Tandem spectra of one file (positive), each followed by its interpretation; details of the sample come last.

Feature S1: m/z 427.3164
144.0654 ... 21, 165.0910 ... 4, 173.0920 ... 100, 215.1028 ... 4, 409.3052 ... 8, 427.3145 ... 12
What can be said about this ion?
Tentative composition C23H43N2O5+. Likely class: Carboxylic acids and derivatives. (p = 0.79). RT 6.6 min.
Annotated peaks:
  144.0654 = C6H10NO3+
  165.0910 = C10H13O2+
  173.0920 = C7H13N2O3+
  409.3052 = C23H41N2O4+ loss of H2O
  427.3145 = C23H43N2O5+ precursor

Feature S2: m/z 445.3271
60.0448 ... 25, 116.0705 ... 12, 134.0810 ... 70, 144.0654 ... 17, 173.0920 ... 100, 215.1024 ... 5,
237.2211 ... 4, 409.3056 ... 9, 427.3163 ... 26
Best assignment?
C23H45N2O6+; most likely C23H44N2O6 as [M+H]+. No structure assigned. (p = 1.00). RT 6.6 min.
Annotated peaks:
  60.0448 = C2H6NO+
  116.0705 = C5H10NO2+
  134.0810 = C5H12NO3+
  144.0654 = C6H10NO3+
  173.0920 = C7H13N2O3+
  215.1024 = C9H15N2O4+
  409.3056 = C23H41N2O4+ loss of 2 H2O
  427.3163 = C23H43N2O5+ loss of H2O

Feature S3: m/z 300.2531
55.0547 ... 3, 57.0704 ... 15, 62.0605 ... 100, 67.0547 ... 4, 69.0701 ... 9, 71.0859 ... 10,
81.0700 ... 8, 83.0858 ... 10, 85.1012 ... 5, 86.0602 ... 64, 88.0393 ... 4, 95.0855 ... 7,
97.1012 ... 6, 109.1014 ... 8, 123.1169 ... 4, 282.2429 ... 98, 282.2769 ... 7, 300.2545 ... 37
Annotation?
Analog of N-lauroylethanolamine (CCCCCCCCCCCC(=O)NCCO); mass difference +56.0262, +C3H4O. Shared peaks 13, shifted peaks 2. Likely C17H33NO3, observed as [M+H]+. The link is tentative. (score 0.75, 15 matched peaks). RT 6.2 min.
Annotated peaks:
  55.0547 = C4H7+
  57.0704 = C4H9+
  62.0605 = C2H8NO+
  67.0547 = C5H7+
  69.0701 = C5H9+
  71.0859 = C5H11+
  81.0700 = C6H9+
  83.0858 = C6H11+
  85.1012 = C6H13+
  95.0855 = C7H11+
  97.1012 = C7H13+
  109.1014 = C8H13+ loss of C9H21NO3
  123.1169 = C9H15+ loss of C8H19NO3
  282.2429 = C17H32NO2+ loss of H2O
  300.2545 = C17H34NO3+ precursor

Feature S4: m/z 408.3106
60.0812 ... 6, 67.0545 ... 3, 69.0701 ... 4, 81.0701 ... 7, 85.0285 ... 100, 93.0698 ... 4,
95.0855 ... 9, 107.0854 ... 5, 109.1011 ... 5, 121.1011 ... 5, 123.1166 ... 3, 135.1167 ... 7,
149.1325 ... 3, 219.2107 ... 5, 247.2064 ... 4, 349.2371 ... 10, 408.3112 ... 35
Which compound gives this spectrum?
acylcarnitine; CAR 17:3; C24H41NO4; [M+H]+. RT 6.0 min.
Annotated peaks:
  60.0812 = C3H10N+
  69.0701 = C5H9+
  81.0701 = C6H9+
  85.0285 = C4H5O2+
  93.0698 = C7H9+
  95.0855 = C7H11+
  107.0854 = C8H11+
  109.1011 = C8H13+
  135.1167 = C10H15+
  219.2107 = C16H27+ loss of C8H15NO4
  349.2371 = C21H33O4+ loss of C3H9N
  408.3112 = C24H42NO4+ precursor

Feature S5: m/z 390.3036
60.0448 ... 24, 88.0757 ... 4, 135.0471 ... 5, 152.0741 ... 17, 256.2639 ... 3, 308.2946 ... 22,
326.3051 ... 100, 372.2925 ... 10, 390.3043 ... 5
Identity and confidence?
C21H44NO3S+; most likely C21H43NO3S as [M+H]+. No structure assigned. (p = 0.95). RT 6.7 min.
Structure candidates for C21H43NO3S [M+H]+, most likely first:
  CCCCCCCCCCCCCCCC(=O)NC(CO)CCS(C)=O (in silico) 0.20
  none of these 0.80
Annotated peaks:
  60.0448 = C2H6NO+
  135.0471 = C5H11O2S+
  152.0741 = C5H14NO2S+
  308.2946 = C20H38NO+ loss of CH6O2S
  326.3051 = C20H40NO2+ loss of CH4OS
  372.2925 = C21H42NO2S+ loss of H2O
  390.3043 = C21H44NO3S+ precursor

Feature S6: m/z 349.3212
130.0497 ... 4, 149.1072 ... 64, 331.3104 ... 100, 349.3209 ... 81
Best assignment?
C22H41N2O+; most likely C22H40N2O as [M+H]+. No structure assigned. (p = 0.87). RT 6.7 min.
Annotated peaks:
  149.1072 = C9H13N2+
  331.3104 = C22H39N2+ loss of H2O
  349.3209 = C22H41N2O+ precursor

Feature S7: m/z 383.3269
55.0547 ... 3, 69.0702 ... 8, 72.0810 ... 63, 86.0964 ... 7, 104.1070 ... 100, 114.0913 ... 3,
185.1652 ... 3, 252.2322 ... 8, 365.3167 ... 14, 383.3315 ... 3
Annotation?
Tentative composition C22H43N2O3+. (p = 0.83). RT 6.3 min.
Annotated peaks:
  69.0702 = C5H9+
  72.0810 = C4H10N+
  86.0964 = C5H12N+
  104.1070 = C5H14NO+
  252.2322 = C16H30NO+ loss of C6H13NO2
  365.3167 = C22H41N2O2+ loss of H2O

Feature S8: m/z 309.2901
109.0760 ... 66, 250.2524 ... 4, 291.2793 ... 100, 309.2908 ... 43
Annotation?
Composition C19H37N2O+; not identified further. (p = 1.00). RT 6.1 min.
Annotated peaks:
  109.0760 = C6H9N2+
  291.2793 = C19H35N2+ loss of H2O
  309.2908 = C19H37N2O+ precursor

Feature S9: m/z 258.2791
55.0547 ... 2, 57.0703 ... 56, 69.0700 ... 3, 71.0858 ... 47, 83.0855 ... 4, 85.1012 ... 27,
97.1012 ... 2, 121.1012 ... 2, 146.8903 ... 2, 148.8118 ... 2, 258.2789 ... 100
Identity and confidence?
Composition C16H36NO+; not identified further. (p = 1.00). RT 6.7 min.
Annotated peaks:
  55.0547 = C4H7+
  57.0703 = C4H9+
  69.0700 = C5H9+ loss of C11H27NO
  71.0858 = C5H11+ loss of C11H25NO
  83.0855 = C6H11+ loss of C10H25NO
  85.1012 = C6H13+ loss of C10H23NO
  258.2789 = C16H36NO+ precursor

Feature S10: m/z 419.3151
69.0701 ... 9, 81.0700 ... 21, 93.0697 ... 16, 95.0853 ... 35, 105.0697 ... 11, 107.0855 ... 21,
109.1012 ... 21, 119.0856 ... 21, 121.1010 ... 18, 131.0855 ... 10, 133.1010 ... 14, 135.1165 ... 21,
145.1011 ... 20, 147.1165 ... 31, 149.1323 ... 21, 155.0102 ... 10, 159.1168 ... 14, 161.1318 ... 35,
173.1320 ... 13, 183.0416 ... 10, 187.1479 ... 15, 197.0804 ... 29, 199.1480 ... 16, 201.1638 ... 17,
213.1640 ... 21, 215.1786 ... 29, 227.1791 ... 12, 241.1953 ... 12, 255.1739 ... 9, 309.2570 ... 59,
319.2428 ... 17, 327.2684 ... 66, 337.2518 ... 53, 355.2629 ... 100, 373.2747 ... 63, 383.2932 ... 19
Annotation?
C26H43O4+; most likely C26H42O4 as [M+H]+. No structure assigned. (p = 0.93). RT 6.7 min.
Structure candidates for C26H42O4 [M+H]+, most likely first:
  CCOC(=O)CCC(C)C1CCC2C3CCC4CC(O)CCC4(C)C3CC(=O)C12C (in silico) 0.12
  COC(=O)CCC(C)C1CCC2C3CCC4CC(OC)CCC4(C)C3CC(=O)C12C 0.04
  none of these 0.84
Annotated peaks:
  69.0701 = C5H9+
  81.0700 = C6H9+
  93.0697 = C7H9+
  95.0853 = C7H11+
  105.0697 = C8H9+
  107.0855 = C8H11+
  109.1012 = C8H13+
  119.0856 = C9H11+
  131.0855 = C10H11+
  133.1010 = C10H13+
  135.1165 = C10H15+
  145.1011 = C11H13+
  147.1165 = C11H15+
  149.1323 = C11H17+
  159.1168 = C12H15+
  161.1318 = C12H17+
  173.1320 = C13H17+
  187.1479 = C14H19+
  197.0804 = C10H13O4+
  199.1480 = C15H19+
  201.1638 = C15H21+
  213.1640 = C16H21+
  215.1786 = C16H23+
  227.1791 = C17H23+ loss of C9H20O4
  241.1953 = C18H25+ loss of C8H18O4
  309.2570 = C23H33+ loss of C3H10O4
  319.2428 = C24H31+ loss of C2H12O4
  327.2684 = C23H35O+ loss of C3H8O3
  337.2518 = C24H33O+ loss of C2H10O3
  355.2629 = C24H35O2+ loss of C2H8O2
  383.2932 = C26H39O2+ loss of 2 H2O

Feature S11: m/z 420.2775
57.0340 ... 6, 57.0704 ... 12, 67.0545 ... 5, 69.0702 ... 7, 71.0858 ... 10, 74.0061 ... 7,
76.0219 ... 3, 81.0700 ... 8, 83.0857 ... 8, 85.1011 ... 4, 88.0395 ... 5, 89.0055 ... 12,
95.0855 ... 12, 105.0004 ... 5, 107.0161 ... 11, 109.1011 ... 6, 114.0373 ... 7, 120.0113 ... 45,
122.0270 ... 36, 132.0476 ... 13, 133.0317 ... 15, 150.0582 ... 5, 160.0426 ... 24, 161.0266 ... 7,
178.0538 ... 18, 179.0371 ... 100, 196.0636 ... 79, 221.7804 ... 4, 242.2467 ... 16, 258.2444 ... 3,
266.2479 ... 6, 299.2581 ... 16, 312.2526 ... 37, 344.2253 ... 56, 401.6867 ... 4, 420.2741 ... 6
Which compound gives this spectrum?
C21H42NO5S+; most likely C21H41NO5S as [M+H]+. No structure assigned. Likely class: Carboxylic acids and derivatives. (p = 0.93). RT 6.5 min.
Structure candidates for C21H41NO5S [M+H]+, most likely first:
  CCCCCCCCCCCCCCC(=O)NC(CSCC(O)CO)C(=O)O (in silico) 0.23
  none of these 0.77
Annotated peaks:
  57.0340 = C3H5O+
  57.0704 = C4H9+
  67.0545 = C5H7+
  69.0702 = C5H9+
  71.0858 = C5H11+
  74.0061 = C2H4NS+
  81.0700 = C6H9+
  83.0857 = C6H11+
  88.0395 = C3H6NO2+
  89.0055 = C3H5OS+
  95.0855 = C7H11+
  105.0004 = C3H5O2S+
  107.0161 = C3H7O2S+
  109.1011 = C8H13+
  114.0373 = C5H8NS+
  120.0113 = C3H6NO2S+
  122.0270 = C3H8NO2S+
  132.0476 = C5H10NOS+
  133.0317 = C5H9O2S+
  150.0582 = C5H12NO2S+
  160.0426 = C6H10NO2S+
  161.0266 = C6H9O3S+
  178.0538 = C6H12NO3S+
  179.0371 = C6H11O4S+
  196.0636 = C6H14NO4S+
  242.2467 = C15H32NO+ loss of C6H10O4S
  266.2479 = C17H32NO+ loss of C4H10O4S
  299.2581 = C18H35O3+ loss of C3H7NO2S
  312.2526 = C18H34NO3+ loss of C3H8O2S
  344.2253 = C18H34NO3S+ loss of C3H8O2
  420.2741 = C21H42NO5S+ precursor

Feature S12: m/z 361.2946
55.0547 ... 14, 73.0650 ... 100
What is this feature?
Composition C20H41O5+; not identified further. (p = 0.98). RT 6.1 min.
Annotated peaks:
  55.0547 = C4H7+
  73.0650 = C4H9O+

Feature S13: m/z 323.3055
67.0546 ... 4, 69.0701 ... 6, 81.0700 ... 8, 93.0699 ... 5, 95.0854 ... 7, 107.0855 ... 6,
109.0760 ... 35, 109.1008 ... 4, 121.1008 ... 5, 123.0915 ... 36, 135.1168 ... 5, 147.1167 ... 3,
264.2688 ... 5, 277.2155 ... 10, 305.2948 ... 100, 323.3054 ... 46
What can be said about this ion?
Composition C20H39N2O+; not identified further. (p = 0.99). RT 6.4 min.
Annotated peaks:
  67.0546 = C5H7+
  69.0701 = C5H9+
  81.0700 = C6H9+
  93.0699 = C7H9+
  95.0854 = C7H11+
  107.0855 = C8H11+
  109.0760 = C6H9N2+
  123.0915 = C7H11N2+
  135.1168 = C10H15+ loss of C10H24N2O
  264.2688 = C18H34N+ loss of C2H5NO
  305.2948 = C20H37N2+ loss of H2O
  323.3054 = C20H39N2O+ precursor

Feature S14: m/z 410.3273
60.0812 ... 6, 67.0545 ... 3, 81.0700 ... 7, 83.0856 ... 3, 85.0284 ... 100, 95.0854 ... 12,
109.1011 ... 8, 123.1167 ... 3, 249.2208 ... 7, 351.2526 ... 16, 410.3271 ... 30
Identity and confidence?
Lipid: CAR 17:2 (C24H43NO4, [M+H]+). The chain is known only by its carbons and double bonds. RT 6.4 min.
Annotated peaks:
  60.0812 = C3H10N+
  81.0700 = C6H9+
  85.0284 = C4H5O2+
  95.0854 = C7H11+
  109.1011 = C8H13+
  249.2208 = C17H29O+ loss of C7H15NO3
  351.2526 = C21H35O4+ loss of C3H9N
  410.3271 = C24H44NO4+ precursor

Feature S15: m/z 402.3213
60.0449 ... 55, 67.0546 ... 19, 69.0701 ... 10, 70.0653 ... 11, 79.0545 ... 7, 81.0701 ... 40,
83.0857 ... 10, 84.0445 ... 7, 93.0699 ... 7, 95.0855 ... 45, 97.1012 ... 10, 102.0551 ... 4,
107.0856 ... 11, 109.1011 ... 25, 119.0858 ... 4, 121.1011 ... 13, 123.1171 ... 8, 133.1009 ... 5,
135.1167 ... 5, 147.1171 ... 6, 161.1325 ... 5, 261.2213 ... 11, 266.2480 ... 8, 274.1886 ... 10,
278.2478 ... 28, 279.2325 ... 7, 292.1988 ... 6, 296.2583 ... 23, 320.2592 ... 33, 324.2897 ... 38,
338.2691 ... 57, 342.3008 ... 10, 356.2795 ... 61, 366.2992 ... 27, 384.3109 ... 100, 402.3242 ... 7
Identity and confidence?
C22H44NO5+; most likely C22H43NO5 as [M+H]+. No structure assigned. (p = 0.82). RT 6.2 min.
Annotated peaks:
  60.0449 = C2H6NO+
  67.0546 = C5H7+
  69.0701 = C5H9+
  70.0653 = C4H8N+
  79.0545 = C6H7+
  81.0701 = C6H9+
  83.0857 = C6H11+
  84.0445 = C4H6NO+
  93.0699 = C7H9+
  95.0855 = C7H11+
  97.1012 = C7H13+
  102.0551 = C4H8NO2+
  107.0856 = C8H11+
  109.1011 = C8H13+
  119.0858 = C9H11+
  123.1171 = C9H15+
  133.1009 = C10H13+
  135.1167 = C10H15+
  147.1171 = C11H15+
  161.1325 = C12H17+
  266.2480 = C17H32NO+ loss of C5H12O4
  296.2583 = C18H34NO2+ loss of C4H10O3
  320.2592 = C20H34NO2+ loss of C2H10O3
  324.2897 = C20H38NO2+ loss of C2H6O3
  338.2691 = C20H36NO3+ loss of C2H8O2
  342.3008 = C20H40NO3+ loss of C2H4O2
  356.2795 = C20H38NO4+ loss of C2H6O
  366.2992 = C22H40NO3+ loss of 2 H2O
  384.3109 = C22H42NO4+ loss of H2O
  402.3242 = C22H44NO5+ precursor

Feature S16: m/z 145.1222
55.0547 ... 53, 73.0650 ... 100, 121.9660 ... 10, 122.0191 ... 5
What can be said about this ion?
Composition C8H17O2+; not identified further. (p = 0.94). RT 6.1 min.
Annotated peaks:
  55.0547 = C4H7+ loss of C4H10O2
  73.0650 = C4H9O+ loss of C4H8O

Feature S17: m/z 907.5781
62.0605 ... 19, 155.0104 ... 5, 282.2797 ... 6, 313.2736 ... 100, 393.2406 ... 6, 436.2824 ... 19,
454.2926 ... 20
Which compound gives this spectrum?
Composition C42H89N2O14P2+; not identified further. Likely class: Glycerophospholipids. (p = 0.99). RT 6.2 min.
Annotated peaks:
  62.0605 = C2H8NO+
  155.0104 = C3H8O5P+
  282.2797 = C18H36NO+
  313.2736 = C19H37O3+
  393.2406 = C19H38O6P+
  436.2824 = C21H43NO6P+
  454.2926 = C21H45NO7P+

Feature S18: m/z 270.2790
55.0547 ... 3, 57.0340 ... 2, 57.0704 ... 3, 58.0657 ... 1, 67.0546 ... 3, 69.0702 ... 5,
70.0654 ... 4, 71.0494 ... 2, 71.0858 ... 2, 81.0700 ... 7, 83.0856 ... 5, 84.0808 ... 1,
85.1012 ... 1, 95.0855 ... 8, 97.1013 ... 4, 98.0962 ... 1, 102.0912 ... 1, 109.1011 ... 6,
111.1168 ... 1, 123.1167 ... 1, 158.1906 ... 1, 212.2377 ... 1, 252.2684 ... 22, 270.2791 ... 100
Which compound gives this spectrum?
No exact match. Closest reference: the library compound, CCCCCCCCCCCCCC(=O)CN ([M+H]+ 242.2478), shifted by +28.0313 (+C2H4). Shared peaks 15, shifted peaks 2. Likely C17H35NO, observed as [M+H]+. Likely change: C2H4 more (chain two carbons longer, or two methyls). The scaffold is a hypothesis. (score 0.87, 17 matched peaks). RT 6.1 min.
Annotated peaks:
  55.0547 = C4H7+
  57.0704 = C4H9+
  67.0546 = C5H7+
  69.0702 = C5H9+
  70.0654 = C4H8N+
  71.0494 = C4H7O+ loss of C13H29N
  71.0858 = C5H11+ loss of C12H25NO
  81.0700 = C6H9+ loss of C11H27NO
  83.0856 = C6H11+ loss of C11H25NO
  84.0808 = C5H10N+ loss of C12H26O
  85.1012 = C6H13+ loss of C11H23NO
  95.0855 = C7H11+ loss of C10H25NO
  97.1013 = C7H13+ loss of C10H23NO
  98.0962 = C6H12N+ loss of C11H24O
  109.1011 = C8H13+ loss of C9H23NO
  111.1168 = C8H15+ loss of C9H21NO
  123.1167 = C9H15+ loss of C8H21NO
  212.2377 = C14H30N+ loss of C3H6O
  252.2684 = C17H34N+ loss of H2O
  270.2791 = C17H36NO+ precursor

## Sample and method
Source given for the study: environmental samples
Instrument: Q Exactive
Method: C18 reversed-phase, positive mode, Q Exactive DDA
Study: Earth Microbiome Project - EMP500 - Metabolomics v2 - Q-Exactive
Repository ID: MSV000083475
